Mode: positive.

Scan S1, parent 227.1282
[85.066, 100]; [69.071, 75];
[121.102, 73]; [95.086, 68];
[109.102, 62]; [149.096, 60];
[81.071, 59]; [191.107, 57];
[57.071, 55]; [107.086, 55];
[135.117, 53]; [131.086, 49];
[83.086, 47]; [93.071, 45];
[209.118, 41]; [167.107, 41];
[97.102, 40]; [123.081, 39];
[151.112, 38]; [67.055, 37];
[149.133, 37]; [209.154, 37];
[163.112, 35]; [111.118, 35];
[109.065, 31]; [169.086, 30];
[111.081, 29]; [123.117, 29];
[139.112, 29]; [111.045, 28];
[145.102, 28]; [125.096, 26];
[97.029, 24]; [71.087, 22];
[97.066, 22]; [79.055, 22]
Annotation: The ion is C12H19O4+. Retention time: 887 s.
Peaks: 57.071 = C4H9+ (loss of C8H10O4); 67.055 = C5H7+ (loss of C7H12O4); 69.071 = C5H9+ (loss of C7H10O4); 71.087 = C5H11+ (loss of C7H8O4); 79.055 = C6H7+ (loss of C6H12O4); 81.071 = C6H9+ (loss of C6H10O4); 83.086 = C6H11+ (loss of C6H8O4); 85.066 = C5H9O+ (loss of C7H10O3); 93.071 = C7H9+ (loss of C5H10O4); 95.086 = C7H11+ (loss of C5H8O4); 97.029 = C5H5O2+ (loss of C7H14O2); 97.066 = C6H9O+ (loss of C6H10O3); 97.102 = C7H13+ (loss of C5H6O4); 107.086 = C8H11+ (loss of C4H8O4); 109.065 = C7H9O+ (loss of C5H10O3); 109.102 = C8H13+ (loss of C4H6O4); 111.045 = C6H7O2+ (loss of C6H12O2); 111.081 = C7H11O+ (loss of C5H8O3); 111.118 = C8H15+ (loss of C4H4O4); 121.102 = C9H13+ (loss of C3H6O4); 123.081 = C8H11O+ (loss of C4H8O3); 123.117 = C9H15+ (loss of C3H4O4); 125.096 = C8H13O+ (loss of C4H6O3); 131.086 = C10H11+ (loss of C2H8O4); 135.117 = C10H15+ (loss of C2H4O4); 139.112 = C9H15O+ (loss of C3H4O3); 145.102 = C11H13+ (loss of CH6O4); 149.096 = C10H13O+ (loss of C2H6O3); 149.133 = C11H17+ (loss of CH2O4); 151.112 = C10H15O+ (loss of C2H4O3); 163.112 = C11H15O+ (loss of CH2O2 + H2O); 167.107 = C10H15O2+ (loss of C2H4O2); 169.086 = C9H13O3+ (loss of C3H6O); 191.107 = C12H15O2+ (loss of 2 H2O); 209.118 = C12H17O3+ (loss of H2O)

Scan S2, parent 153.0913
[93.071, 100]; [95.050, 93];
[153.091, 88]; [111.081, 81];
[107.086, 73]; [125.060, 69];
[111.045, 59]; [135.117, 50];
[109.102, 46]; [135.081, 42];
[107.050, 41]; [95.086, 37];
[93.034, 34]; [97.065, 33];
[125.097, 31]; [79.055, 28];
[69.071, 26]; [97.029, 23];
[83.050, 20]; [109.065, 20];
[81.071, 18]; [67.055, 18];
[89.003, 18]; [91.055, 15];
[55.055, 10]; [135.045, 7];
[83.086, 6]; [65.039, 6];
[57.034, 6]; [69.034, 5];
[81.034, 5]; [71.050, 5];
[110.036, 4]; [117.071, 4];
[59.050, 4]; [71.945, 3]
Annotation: The ion is C9H13O2+. Retention time: 887 s.
Peaks: 55.055 = C4H7+ (loss of C5H6O2); 57.034 = C3H5O+ (loss of C6H8O); 65.039 = C5H5+ (loss of C4H8O2); 67.055 = C5H7+ (loss of C4H6O2); 69.034 = C4H5O+ (loss of C5H8O); 69.071 = C5H9+ (loss of C4H4O2); 71.050 = C4H7O+ (loss of C5H6O); 79.055 = C6H7+ (loss of C3H6O2); 81.034 = C5H5O+ (loss of C4H8O); 81.071 = C6H9+ (loss of C3H4O2); 83.050 = C5H7O+ (loss of C4H6O); 83.086 = C6H11+ (loss of C3H2O2); 91.055 = C7H7+ (loss of C2H6O2); 93.034 = C6H5O+ (loss of C3H8O); 93.071 = C7H9+ (loss of C2H4O2); 95.050 = C6H7O+ (loss of C3H6O); 95.086 = C7H11+ (loss of C2H2O2); 97.029 = C5H5O2+ (loss of C4H8); 97.065 = C6H9O+ (loss of C3H4O); 107.050 = C7H7O+ (loss of C2H6O); 107.086 = C8H11+ (loss of CH2O2); 109.065 = C7H9O+ (loss of C2H4O); 109.102 = C8H13+ (loss of CO2); 111.045 = C6H7O2+ (loss of C3H6); 111.081 = C7H11O+ (loss of C2H2O); 125.060 = C7H9O2+ (loss of C2H4); 125.097 = C8H13O+ (loss of CO); 135.081 = C9H11O+ (loss of H2O); 153.091 = precursor

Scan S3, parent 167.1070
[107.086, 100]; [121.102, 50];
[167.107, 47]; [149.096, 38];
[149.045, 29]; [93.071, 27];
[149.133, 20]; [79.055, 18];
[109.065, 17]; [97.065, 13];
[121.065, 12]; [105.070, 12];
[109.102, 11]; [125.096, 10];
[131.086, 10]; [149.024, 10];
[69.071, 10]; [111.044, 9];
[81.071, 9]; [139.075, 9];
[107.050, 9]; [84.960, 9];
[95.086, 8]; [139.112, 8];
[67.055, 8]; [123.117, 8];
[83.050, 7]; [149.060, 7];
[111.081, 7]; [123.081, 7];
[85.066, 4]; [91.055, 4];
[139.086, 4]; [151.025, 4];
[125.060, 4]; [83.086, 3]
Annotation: The ion is C10H15O2+. Retention time: 887 s.
Peaks: 67.055 = C5H7+ (loss of C5H8O2); 69.071 = C5H9+ (loss of C5H6O2); 79.055 = C6H7+ (loss of C4H8O2); 81.071 = C6H9+ (loss of C4H6O2); 83.050 = C5H7O+ (loss of C5H8O); 85.066 = C5H9O+ (loss of C5H6O); 91.055 = C7H7+ (loss of C3H8O2); 93.071 = C7H9+ (loss of C3H6O2); 95.086 = C7H11+ (loss of C3H4O2); 97.065 = C6H9O+ (loss of C4H6O); 105.070 = C8H9+ (loss of C2H6O2); 107.050 = C7H7O+ (loss of C3H8O); 107.086 = C8H11+ (loss of C2H4O2); 109.065 = C7H9O+ (loss of C3H6O); 109.102 = C8H13+ (loss of C2H2O2); 111.044 = C6H7O2+ (loss of C4H8); 111.081 = C7H11O+ (loss of C3H4O); 121.065 = C8H9O+ (loss of C2H6O); 121.102 = C9H13+ (loss of CH2O2); 123.081 = C8H11O+ (loss of C2H4O); 123.117 = C9H15+ (loss of CO2); 125.096 = C8H13O+ (loss of C2H2O); 131.086 = C10H11+ (loss of 2 H2O); 139.075 = C8H11O2+ (loss of C2H4); 139.112 = C9H15O+ (loss of CO); 149.096 = C10H13O+ (loss of H2O); 167.107 = precursor

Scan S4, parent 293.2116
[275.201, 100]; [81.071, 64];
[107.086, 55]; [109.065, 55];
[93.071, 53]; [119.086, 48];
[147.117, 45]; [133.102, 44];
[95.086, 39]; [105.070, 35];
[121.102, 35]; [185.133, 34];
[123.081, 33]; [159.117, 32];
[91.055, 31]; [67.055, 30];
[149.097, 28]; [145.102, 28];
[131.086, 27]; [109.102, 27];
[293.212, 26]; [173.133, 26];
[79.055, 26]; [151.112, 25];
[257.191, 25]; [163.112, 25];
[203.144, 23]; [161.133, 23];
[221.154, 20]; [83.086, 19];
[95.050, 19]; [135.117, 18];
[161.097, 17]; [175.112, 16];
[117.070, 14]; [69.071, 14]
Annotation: The ion is C18H29O3+. Retention time: 887 s.
Peaks: 67.055 = C5H7+; 69.071 = C5H9+; 79.055 = C6H7+; 81.071 = C6H9+; 83.086 = C6H11+; 91.055 = C7H7+; 93.071 = C7H9+; 95.050 = C6H7O+ (loss of C12H22O2); 95.086 = C7H11+ (loss of C11H18O3); 105.070 = C8H9+ (loss of C10H20O3); 107.086 = C8H11+ (loss of C10H18O3); 109.065 = C7H9O+ (loss of C11H20O2); 109.102 = C8H13+ (loss of C10H16O3); 117.070 = C9H9+ (loss of C9H20O3); 119.086 = C9H11+ (loss of C9H18O3); 121.102 = C9H13+ (loss of C9H16O3); 123.081 = C8H11O+ (loss of C10H18O2); 131.086 = C10H11+ (loss of C8H18O3); 133.102 = C10H13+ (loss of C8H16O3); 135.117 = C10H15+ (loss of C8H14O3); 145.102 = C11H13+ (loss of C7H16O3); 147.117 = C11H15+ (loss of C7H14O3); 149.097 = C10H13O+ (loss of C8H16O2); 151.112 = C10H15O+ (loss of C8H14O2); 159.117 = C12H15+ (loss of C6H14O3); 161.097 = C11H13O+ (loss of C7H16O2); 161.133 = C12H17+ (loss of C6H12O3); 163.112 = C11H15O+ (loss of C7H14O2); 173.133 = C13H17+ (loss of C5H12O3); 175.112 = C12H15O+ (loss of C6H14O2); 203.144 = C14H19O+ (loss of C4H10O2); 221.154 = C14H21O2+ (loss of C4H8O); 257.191 = C18H25O+ (loss of 2 H2O); 275.201 = C18H27O2+ (loss of H2O); 293.212 = precursor

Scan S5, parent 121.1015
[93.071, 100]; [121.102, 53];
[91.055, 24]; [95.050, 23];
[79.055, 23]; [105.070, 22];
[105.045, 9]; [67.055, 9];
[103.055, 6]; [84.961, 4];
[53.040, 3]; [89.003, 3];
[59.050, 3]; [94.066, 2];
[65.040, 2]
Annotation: The ion is C9H13+. Retention time: 888 s.
Peaks: 67.055 = C5H7+ (loss of C4H6); 79.055 = C6H7+ (loss of C3H6); 91.055 = C7H7+ (loss of C2H6); 93.071 = C7H9+ (loss of C2H4); 105.070 = C8H9+ (loss of CH4); 121.102 = precursor
Ranked candidates for C9H14O [M+H-H2O]+: 2-methylocta-3,5,7-trien-2-ol, C=CC=CC=CC(C)(C)O (13%); nona-3,5,7-trien-2-ol, CC=CC=CC=CC(C)O (9%); 2,6-dimethylhept-5-en-3-yn-2-ol, CC(C)=CC#CC(C)(C)O (4%); none of these (74%)

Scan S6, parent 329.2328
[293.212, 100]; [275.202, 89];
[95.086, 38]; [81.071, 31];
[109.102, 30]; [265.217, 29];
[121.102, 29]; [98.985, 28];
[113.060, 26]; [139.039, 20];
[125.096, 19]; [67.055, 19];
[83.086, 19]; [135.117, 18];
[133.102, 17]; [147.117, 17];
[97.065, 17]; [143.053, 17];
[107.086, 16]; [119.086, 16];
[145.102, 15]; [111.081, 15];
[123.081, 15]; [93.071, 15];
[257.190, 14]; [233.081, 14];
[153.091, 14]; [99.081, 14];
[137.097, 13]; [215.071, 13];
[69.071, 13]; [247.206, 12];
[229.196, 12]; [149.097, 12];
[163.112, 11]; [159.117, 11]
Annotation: The ion is C18H33O5+. Retention time: 888 s.
Peaks: 67.055 = C5H7+; 69.071 = C5H9+; 81.071 = C6H9+; 83.086 = C6H11+; 93.071 = C7H9+; 95.086 = C7H11+; 97.065 = C6H9O+; 99.081 = C6H11O+; 107.086 = C8H11+; 109.102 = C8H13+; 111.081 = C7H11O+; 113.060 = C6H9O2+; 119.086 = C9H11+; 121.102 = C9H13+; 123.081 = C8H11O+; 125.096 = C8H13O+; 133.102 = C10H13+ (loss of C8H20O5); 135.117 = C10H15+ (loss of C8H18O5); 137.097 = C9H13O+ (loss of C9H20O4); 139.039 = C7H7O3+ (loss of C11H26O2); 145.102 = C11H13+ (loss of C7H20O5); 147.117 = C11H15+ (loss of C7H18O5); 149.097 = C10H13O+ (loss of C8H20O4); 153.091 = C9H13O2+ (loss of C9H20O3); 159.117 = C12H15+ (loss of C6H18O5); 163.112 = C11H15O+ (loss of C7H18O4); 229.196 = C17H25+ (loss of CH8O5); 247.206 = C17H27O+ (loss of CH6O4); 257.190 = C18H25O+ (loss of H8O4); 265.217 = C17H29O2+ (loss of CH2O2 + H2O); 275.202 = C18H27O2+ (loss of 3 H2O); 293.212 = C18H29O3+ (loss of 2 H2O)

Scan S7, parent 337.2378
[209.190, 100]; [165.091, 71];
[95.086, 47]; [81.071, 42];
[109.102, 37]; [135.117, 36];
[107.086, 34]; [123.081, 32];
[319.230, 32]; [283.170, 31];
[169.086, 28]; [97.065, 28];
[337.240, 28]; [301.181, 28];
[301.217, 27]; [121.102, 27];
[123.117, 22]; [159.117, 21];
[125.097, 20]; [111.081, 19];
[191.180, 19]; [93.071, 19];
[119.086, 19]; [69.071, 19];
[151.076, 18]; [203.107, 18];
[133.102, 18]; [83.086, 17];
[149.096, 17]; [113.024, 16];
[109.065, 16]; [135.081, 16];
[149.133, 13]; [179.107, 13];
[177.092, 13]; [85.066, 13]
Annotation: C20H33O4+; most likely C20H32O4 as [M+H]+. No structure assigned. Retention time: 888 s.
Peaks: 69.071 = C5H9+; 81.071 = C6H9+; 83.086 = C6H11+; 85.066 = C5H9O+; 93.071 = C7H9+; 95.086 = C7H11+; 97.065 = C6H9O+; 107.086 = C8H11+; 109.065 = C7H9O+; 109.102 = C8H13+; 111.081 = C7H11O+; 113.024 = C5H5O3+; 119.086 = C9H11+; 121.102 = C9H13+; 123.081 = C8H11O+; 123.117 = C9H15+; 125.097 = C8H13O+; 133.102 = C10H13+; 135.081 = C9H11O+; 135.117 = C10H15+; 149.096 = C10H13O+ (loss of C10H20O3); 149.133 = C11H17+ (loss of C9H16O4); 151.076 = C9H11O2+ (loss of C11H22O2); 159.117 = C12H15+ (loss of C8H18O4); 165.091 = C10H13O2+ (loss of C10H20O2); 169.086 = C9H13O3+ (loss of C11H20O); 177.092 = C11H13O2+ (loss of C9H20O2); 179.107 = C11H15O2+ (loss of C9H18O2); 191.180 = C14H23+ (loss of C6H10O4); 209.190 = C14H25O+ (loss of C6H8O3); 301.217 = C20H29O2+ (loss of 2 H2O); 319.230 = C20H31O3+ (loss of H2O); 337.240 = precursor

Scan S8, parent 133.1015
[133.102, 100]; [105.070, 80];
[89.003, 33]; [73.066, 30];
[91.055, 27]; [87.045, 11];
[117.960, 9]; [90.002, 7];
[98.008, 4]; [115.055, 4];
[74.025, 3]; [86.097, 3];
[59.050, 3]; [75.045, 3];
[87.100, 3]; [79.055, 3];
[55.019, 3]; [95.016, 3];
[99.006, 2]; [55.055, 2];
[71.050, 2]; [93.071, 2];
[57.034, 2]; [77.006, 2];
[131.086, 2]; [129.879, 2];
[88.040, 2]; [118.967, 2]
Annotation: The ion is C10H13+. Retention time: 889 s.
Peaks: 91.055 = C7H7+ (loss of C3H6); 105.070 = C8H9+ (loss of C2H4); 133.102 = precursor

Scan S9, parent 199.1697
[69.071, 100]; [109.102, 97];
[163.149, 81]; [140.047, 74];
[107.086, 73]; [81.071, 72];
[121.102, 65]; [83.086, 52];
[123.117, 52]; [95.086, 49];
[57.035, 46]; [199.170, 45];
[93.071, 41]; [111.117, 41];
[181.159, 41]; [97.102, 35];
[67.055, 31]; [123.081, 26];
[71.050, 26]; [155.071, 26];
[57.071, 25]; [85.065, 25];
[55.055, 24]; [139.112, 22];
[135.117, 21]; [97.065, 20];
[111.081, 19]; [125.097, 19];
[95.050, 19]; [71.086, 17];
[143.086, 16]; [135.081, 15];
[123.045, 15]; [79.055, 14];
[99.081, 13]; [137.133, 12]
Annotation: The ion is C12H23O2+. Retention time: 890 s.
Peaks: 55.055 = C4H7+ (loss of C8H16O2); 57.035 = C3H5O+ (loss of C9H18O); 57.071 = C4H9+ (loss of C8H14O2); 67.055 = C5H7+ (loss of C7H16O2); 69.071 = C5H9+ (loss of C7H14O2); 71.050 = C4H7O+ (loss of C8H16O); 71.086 = C5H11+ (loss of C7H12O2); 79.055 = C6H7+ (loss of C6H16O2); 81.071 = C6H9+ (loss of C6H14O2); 83.086 = C6H11+ (loss of C6H12O2); 85.065 = C5H9O+ (loss of C7H14O); 93.071 = C7H9+ (loss of C5H14O2); 95.050 = C6H7O+ (loss of C6H16O); 95.086 = C7H11+ (loss of C5H12O2); 97.065 = C6H9O+ (loss of C6H14O); 97.102 = C7H13+ (loss of C5H10O2); 99.081 = C6H11O+ (loss of C6H12O); 107.086 = C8H11+ (loss of C4H12O2); 109.102 = C8H13+ (loss of C4H10O2); 111.081 = C7H11O+ (loss of C5H12O); 111.117 = C8H15+ (loss of C4H8O2); 121.102 = C9H13+ (loss of C3H10O2); 123.117 = C9H15+ (loss of C3H8O2); 125.097 = C8H13O+ (loss of C4H10O); 135.117 = C10H15+ (loss of C2H8O2); 137.133 = C10H17+ (loss of C2H6O2); 139.112 = C9H15O+ (loss of C3H8O); 163.149 = C12H19+ (loss of 2 H2O); 181.159 = C12H21O+ (loss of H2O); 199.170 = precursor

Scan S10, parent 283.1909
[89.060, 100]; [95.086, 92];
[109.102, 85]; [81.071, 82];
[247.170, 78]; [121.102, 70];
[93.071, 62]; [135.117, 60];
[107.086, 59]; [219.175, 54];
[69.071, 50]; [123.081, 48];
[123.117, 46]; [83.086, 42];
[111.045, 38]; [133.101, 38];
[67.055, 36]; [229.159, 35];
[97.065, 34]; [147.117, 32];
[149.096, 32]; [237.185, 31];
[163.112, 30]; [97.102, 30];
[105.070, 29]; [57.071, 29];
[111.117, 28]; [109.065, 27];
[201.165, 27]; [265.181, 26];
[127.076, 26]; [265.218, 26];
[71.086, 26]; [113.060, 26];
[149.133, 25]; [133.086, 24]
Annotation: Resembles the [M+H]+ spectrum of Acaranoic acid (CCCCCCCCCCC1CC(C(=O)O)C(C)C(=O)O1, m/z 299.2217); the precursor differs by -CH4. (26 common, 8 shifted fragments) Formula C16H26O4, [M+H]+. The scaffold is a hypothesis. Retention time: 890 s.
Peaks: 57.071 = C4H9+; 67.055 = C5H7+; 69.071 = C5H9+; 71.086 = C5H11+; 81.071 = C6H9+; 83.086 = C6H11+; 93.071 = C7H9+ (loss of C9H18O4); 95.086 = C7H11+ (loss of C9H16O4); 97.102 = C7H13+ (loss of C9H14O4); 105.070 = C8H9+ (loss of C8H18O4); 107.086 = C8H11+ (loss of C8H16O4); 109.065 = C7H9O+ (loss of C9H18O3); 109.102 = C8H13+ (loss of C8H14O4); 111.117 = C8H15+ (loss of C8H12O4); 121.102 = C9H13+ (loss of C7H14O4); 123.081 = C8H11O+ (loss of C8H16O3); 123.117 = C9H15+ (loss of C7H12O4); 133.101 = C10H13+ (loss of C6H14O4); 135.117 = C10H15+ (loss of C6H12O4); 147.117 = C11H15+ (loss of C5H12O4); 149.133 = C11H17+ (loss of C5H10O4); 201.165 = C15H21+ (loss of CH6O4); 219.175 = C15H23O+ (loss of CH2O2 + H2O); 229.159 = C16H21O+ (loss of 3 H2O); 247.170 = C16H23O2+ (loss of 2 H2O); 265.181 = C16H25O3+ (loss of H2O)

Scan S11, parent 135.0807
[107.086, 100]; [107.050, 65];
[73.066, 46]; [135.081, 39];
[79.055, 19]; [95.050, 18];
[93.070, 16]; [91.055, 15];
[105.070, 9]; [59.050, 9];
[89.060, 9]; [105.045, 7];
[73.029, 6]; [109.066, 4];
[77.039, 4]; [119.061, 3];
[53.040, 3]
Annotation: The ion is C9H11O+. Retention time: 891 s.
Peaks: 59.050 = C3H7O+ (loss of C6H4); 79.055 = C6H7+ (loss of C3H4O); 91.055 = C7H7+ (loss of C2H4O); 93.070 = C7H9+ (loss of C2H2O); 95.050 = C6H7O+ (loss of C3H4); 105.070 = C8H9+ (loss of CH2O); 107.050 = C7H7O+ (loss of C2H4); 107.086 = C8H11+ (loss of CO); 109.066 = C7H9O+ (loss of C2H2); 135.081 = precursor

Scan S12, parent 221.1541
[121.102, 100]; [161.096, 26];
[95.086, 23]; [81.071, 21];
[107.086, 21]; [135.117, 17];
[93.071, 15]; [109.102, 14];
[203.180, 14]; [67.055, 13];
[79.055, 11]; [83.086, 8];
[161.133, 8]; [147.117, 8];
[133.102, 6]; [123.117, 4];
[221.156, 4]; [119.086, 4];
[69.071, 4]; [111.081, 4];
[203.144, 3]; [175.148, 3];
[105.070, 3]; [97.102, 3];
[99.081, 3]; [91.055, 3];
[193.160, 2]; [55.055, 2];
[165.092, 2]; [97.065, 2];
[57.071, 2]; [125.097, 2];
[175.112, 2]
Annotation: The ion is C14H21O2+. Retention time: 891 s.
Peaks: 67.055 = C5H7+ (loss of C9H14O2); 69.071 = C5H9+ (loss of C9H12O2); 79.055 = C6H7+ (loss of C8H14O2); 81.071 = C6H9+ (loss of C8H12O2); 83.086 = C6H11+ (loss of C8H10O2); 93.071 = C7H9+ (loss of C7H12O2); 95.086 = C7H11+ (loss of C7H10O2); 107.086 = C8H11+ (loss of C6H10O2); 109.102 = C8H13+ (loss of C6H8O2); 119.086 = C9H11+ (loss of C5H10O2); 121.102 = C9H13+ (loss of C5H8O2); 123.117 = C9H15+ (loss of C5H6O2); 133.102 = C10H13+ (loss of C4H8O2); 135.117 = C10H15+ (loss of C4H6O2); 147.117 = C11H15+ (loss of C3H6O2); 161.096 = C11H13O+ (loss of C3H8O); 161.133 = C12H17+ (loss of C2H4O2); 221.156 = precursor

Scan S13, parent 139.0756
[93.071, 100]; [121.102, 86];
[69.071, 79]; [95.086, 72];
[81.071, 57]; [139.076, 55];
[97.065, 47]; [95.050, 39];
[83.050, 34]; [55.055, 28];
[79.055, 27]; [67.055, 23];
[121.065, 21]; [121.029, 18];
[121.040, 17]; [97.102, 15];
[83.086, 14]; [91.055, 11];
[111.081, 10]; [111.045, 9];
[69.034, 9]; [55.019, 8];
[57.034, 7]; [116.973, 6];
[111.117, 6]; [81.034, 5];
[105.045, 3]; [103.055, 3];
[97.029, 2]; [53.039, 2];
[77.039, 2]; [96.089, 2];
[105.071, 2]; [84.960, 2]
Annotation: C8H11O2+; most likely C8H10O2 as [M+H]+. No structure assigned. Retention time: 892 s.
Peaks: 55.019 = C3H3O+ (loss of C5H8O); 55.055 = C4H7+ (loss of C4H4O2); 57.034 = C3H5O+ (loss of C5H6O); 67.055 = C5H7+ (loss of C3H4O2); 69.034 = C4H5O+ (loss of C4H6O); 69.071 = C5H9+ (loss of C3H2O2); 79.055 = C6H7+ (loss of C2H4O2); 81.034 = C5H5O+ (loss of C3H6O); 81.071 = C6H9+ (loss of C2H2O2); 83.050 = C5H7O+ (loss of C3H4O); 83.086 = C6H11+ (loss of C2O2); 91.055 = C7H7+ (loss of CH4O2); 93.071 = C7H9+ (loss of CH2O2); 95.050 = C6H7O+ (loss of C2H4O); 95.086 = C7H11+ (loss of CO2); 97.065 = C6H9O+ (loss of C2H2O); 111.045 = C6H7O2+ (loss of C2H4); 111.081 = C7H11O+ (loss of CO); 121.065 = C8H9O+ (loss of H2O); 139.076 = precursor

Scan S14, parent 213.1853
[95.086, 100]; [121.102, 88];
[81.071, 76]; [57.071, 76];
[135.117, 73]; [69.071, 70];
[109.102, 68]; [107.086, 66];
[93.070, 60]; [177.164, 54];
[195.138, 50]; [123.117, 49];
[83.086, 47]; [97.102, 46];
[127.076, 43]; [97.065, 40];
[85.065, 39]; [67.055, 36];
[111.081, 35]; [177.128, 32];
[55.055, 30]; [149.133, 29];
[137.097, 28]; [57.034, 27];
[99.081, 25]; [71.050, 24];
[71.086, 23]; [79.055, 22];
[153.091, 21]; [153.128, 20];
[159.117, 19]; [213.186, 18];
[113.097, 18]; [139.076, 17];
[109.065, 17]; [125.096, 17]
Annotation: C13H25O2+; most likely C13H24O2 as [M+H]+. No structure assigned. Retention time: 892 s.
Peaks: 55.055 = C4H7+ (loss of C9H18O2); 57.034 = C3H5O+ (loss of C10H20O); 57.071 = C4H9+ (loss of C9H16O2); 67.055 = C5H7+ (loss of C8H18O2); 69.071 = C5H9+ (loss of C8H16O2); 71.050 = C4H7O+ (loss of C9H18O); 71.086 = C5H11+ (loss of C8H14O2); 79.055 = C6H7+ (loss of C7H18O2); 81.071 = C6H9+ (loss of C7H16O2); 83.086 = C6H11+ (loss of C7H14O2); 85.065 = C5H9O+ (loss of C8H16O); 93.070 = C7H9+ (loss of C6H16O2); 95.086 = C7H11+ (loss of C6H14O2); 97.065 = C6H9O+ (loss of C7H16O); 97.102 = C7H13+ (loss of C6H12O2); 99.081 = C6H11O+ (loss of C7H14O); 107.086 = C8H11+ (loss of C5H14O2); 109.065 = C7H9O+ (loss of C6H16O); 109.102 = C8H13+ (loss of C5H12O2); 111.081 = C7H11O+ (loss of C6H14O); 113.097 = C7H13O+ (loss of C6H12O); 123.117 = C9H15+ (loss of C4H10O2); 125.096 = C8H13O+ (loss of C5H12O); 127.076 = C7H11O2+ (loss of C6H14); 135.117 = C10H15+ (loss of C3H10O2); 149.133 = C11H17+ (loss of C2H8O2); 153.128 = C10H17O+ (loss of C3H8O); 177.164 = C13H21+ (loss of 2 H2O); 213.186 = precursor

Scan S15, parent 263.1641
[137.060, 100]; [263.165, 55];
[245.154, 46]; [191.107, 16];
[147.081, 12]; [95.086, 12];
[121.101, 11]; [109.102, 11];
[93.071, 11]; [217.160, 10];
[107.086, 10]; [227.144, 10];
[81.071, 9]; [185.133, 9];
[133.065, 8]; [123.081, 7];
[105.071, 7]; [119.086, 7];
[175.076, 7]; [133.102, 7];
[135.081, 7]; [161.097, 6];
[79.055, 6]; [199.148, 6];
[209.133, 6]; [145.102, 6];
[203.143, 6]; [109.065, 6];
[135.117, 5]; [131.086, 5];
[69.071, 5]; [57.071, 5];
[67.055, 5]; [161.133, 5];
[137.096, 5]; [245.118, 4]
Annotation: Best ion formula, uncertain: C16H23O3+. Retention time: 892 s.
Peaks: 57.071 = C4H9+; 67.055 = C5H7+ (loss of C11H16O3); 69.071 = C5H9+ (loss of C11H14O3); 79.055 = C6H7+ (loss of C10H16O3); 81.071 = C6H9+ (loss of C10H14O3); 93.071 = C7H9+ (loss of C9H14O3); 95.086 = C7H11+ (loss of C9H12O3); 105.071 = C8H9+ (loss of C8H14O3); 107.086 = C8H11+ (loss of C8H12O3); 109.065 = C7H9O+ (loss of C9H14O2); 109.102 = C8H13+ (loss of C8H10O3); 119.086 = C9H11+ (loss of C7H12O3); 121.101 = C9H13+ (loss of C7H10O3); 123.081 = C8H11O+ (loss of C8H12O2); 131.086 = C10H11+ (loss of C6H12O3); 133.065 = C9H9O+ (loss of C7H14O2); 133.102 = C10H13+ (loss of C6H10O3); 135.081 = C9H11O+ (loss of C7H12O2); 135.117 = C10H15+ (loss of C6H8O3); 137.060 = C8H9O2+ (loss of C8H14O); 137.096 = C9H13O+ (loss of C7H10O2); 145.102 = C11H13+ (loss of C5H10O3); 147.081 = C10H11O+ (loss of C6H12O2); 161.097 = C11H13O+ (loss of C5H10O2); 161.133 = C12H17+ (loss of C4H6O3); 175.076 = C11H11O2+ (loss of C5H12O); 185.133 = C14H17+ (loss of C2H6O3); 191.107 = C12H15O2+ (loss of C4H8O); 199.148 = C15H19+ (loss of CH2O2 + H2O); 203.143 = C14H19O+ (loss of C2H4O2); 209.133 = C16H17+ (loss of 3 H2O); 217.160 = C15H21O+ (loss of CH2O2); 227.144 = C16H19O+ (loss of 2 H2O); 245.154 = C16H21O2+ (loss of H2O); 263.165 = precursor

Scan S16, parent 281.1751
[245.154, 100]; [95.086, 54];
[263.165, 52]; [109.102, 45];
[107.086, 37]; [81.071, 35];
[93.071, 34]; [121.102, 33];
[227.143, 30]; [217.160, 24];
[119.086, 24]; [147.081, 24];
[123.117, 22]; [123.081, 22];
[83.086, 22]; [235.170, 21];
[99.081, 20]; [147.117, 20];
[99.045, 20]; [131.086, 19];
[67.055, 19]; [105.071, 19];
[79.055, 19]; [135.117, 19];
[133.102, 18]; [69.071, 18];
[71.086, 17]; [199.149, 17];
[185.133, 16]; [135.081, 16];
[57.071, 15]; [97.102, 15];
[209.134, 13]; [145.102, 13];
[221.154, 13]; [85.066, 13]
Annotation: The ion is C16H25O4+. Retention time: 893 s.
Peaks: 57.071 = C4H9+; 67.055 = C5H7+; 69.071 = C5H9+; 71.086 = C5H11+; 79.055 = C6H7+; 81.071 = C6H9+; 83.086 = C6H11+ (loss of C10H14O4); 85.066 = C5H9O+ (loss of C11H16O3); 93.071 = C7H9+ (loss of C9H16O4); 95.086 = C7H11+ (loss of C9H14O4); 97.102 = C7H13+ (loss of C9H12O4); 99.045 = C5H7O2+ (loss of C11H18O2); 99.081 = C6H11O+ (loss of C10H14O3); 105.071 = C8H9+ (loss of C8H16O4); 107.086 = C8H11+ (loss of C8H14O4); 109.102 = C8H13+ (loss of C8H12O4); 119.086 = C9H11+ (loss of C7H14O4); 121.102 = C9H13+ (loss of C7H12O4); 123.081 = C8H11O+ (loss of C8H14O3); 123.117 = C9H15+ (loss of C7H10O4); 131.086 = C10H11+ (loss of C6H14O4); 133.102 = C10H13+ (loss of C6H12O4); 135.081 = C9H11O+ (loss of C7H14O3); 135.117 = C10H15+ (loss of C6H10O4); 145.102 = C11H13+ (loss of C5H12O4); 147.081 = C10H11O+ (loss of C6H14O3); 147.117 = C11H15+ (loss of C5H10O4); 185.133 = C14H17+ (loss of C2H8O4); 199.149 = C15H19+ (loss of CH6O4); 209.134 = C16H17+ (loss of H8O4); 217.160 = C15H21O+ (loss of CH2O2 + H2O); 221.154 = C14H21O2+ (loss of C2H4O2); 227.143 = C16H19O+ (loss of 3 H2O); 235.170 = C15H23O2+ (loss of CH2O2); 245.154 = C16H21O2+ (loss of 2 H2O); 263.165 = C16H23O3+ (loss of H2O)
Ranked candidates for C16H24O4 [M+H]+: CC1CCCC=CC2CC(O)CC2C(O)C=CC(=O)O1 (41%); none of these (59%)

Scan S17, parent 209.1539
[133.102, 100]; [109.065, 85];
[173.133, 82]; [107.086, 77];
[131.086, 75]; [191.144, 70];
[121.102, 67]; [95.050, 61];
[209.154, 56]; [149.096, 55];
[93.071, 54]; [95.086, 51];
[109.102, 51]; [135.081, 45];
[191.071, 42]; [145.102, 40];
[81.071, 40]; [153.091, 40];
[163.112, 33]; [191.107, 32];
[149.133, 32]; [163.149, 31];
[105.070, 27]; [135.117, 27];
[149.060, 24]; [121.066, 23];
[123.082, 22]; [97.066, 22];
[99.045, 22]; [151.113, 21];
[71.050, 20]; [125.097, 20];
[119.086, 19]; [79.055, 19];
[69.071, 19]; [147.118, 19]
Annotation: The ion is C13H21O2+. Retention time: 893 s.
Peaks: 69.071 = C5H9+ (loss of C8H12O2); 71.050 = C4H7O+ (loss of C9H14O); 79.055 = C6H7+ (loss of C7H14O2); 81.071 = C6H9+ (loss of C7H12O2); 93.071 = C7H9+ (loss of C6H12O2); 95.050 = C6H7O+ (loss of C7H14O); 95.086 = C7H11+ (loss of C6H10O2); 97.066 = C6H9O+ (loss of C7H12O); 99.045 = C5H7O2+ (loss of C8H14); 105.070 = C8H9+ (loss of C5H12O2); 107.086 = C8H11+ (loss of C5H10O2); 109.065 = C7H9O+ (loss of C6H12O); 109.102 = C8H13+ (loss of C5H8O2); 119.086 = C9H11+ (loss of C4H10O2); 121.066 = C8H9O+ (loss of C5H12O); 121.102 = C9H13+ (loss of C4H8O2); 123.082 = C8H11O+ (loss of C5H10O); 125.097 = C8H13O+ (loss of C5H8O); 131.086 = C10H11+ (loss of C3H10O2); 133.102 = C10H13+ (loss of C3H8O2); 135.081 = C9H11O+ (loss of C4H10O); 135.117 = C10H15+ (loss of C3H6O2); 145.102 = C11H13+ (loss of C2H8O2); 147.118 = C11H15+ (loss of C2H6O2); 149.096 = C10H13O+ (loss of C3H8O); 149.133 = C11H17+ (loss of C2H4O2); 151.113 = C10H15O+ (loss of C3H6O); 153.091 = C9H13O2+ (loss of C4H8); 163.112 = C11H15O+ (loss of C2H6O); 163.149 = C12H19+ (loss of CH2O2); 173.133 = C13H17+ (loss of 2 H2O); 191.144 = C13H19O+ (loss of H2O); 209.154 = precursor

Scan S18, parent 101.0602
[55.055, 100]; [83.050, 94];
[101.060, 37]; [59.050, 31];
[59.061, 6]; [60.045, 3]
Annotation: The ion is C5H9O2+. Retention time: 893 s.
Peaks: 55.055 = C4H7+ (loss of CH2O2); 59.050 = C3H7O+ (loss of C2H2O); 83.050 = C5H7O+ (loss of H2O); 101.060 = precursor

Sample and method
Organism: Mus musculus
MS platform: Q-Exactive
Study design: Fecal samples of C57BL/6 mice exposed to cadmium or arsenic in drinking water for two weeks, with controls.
Method: nanoLC Q-Exactive positive DDA
Strain: C57BL/6
Medium: drinking water
Time: 2 weeks exposure
Material: feces
Dataset: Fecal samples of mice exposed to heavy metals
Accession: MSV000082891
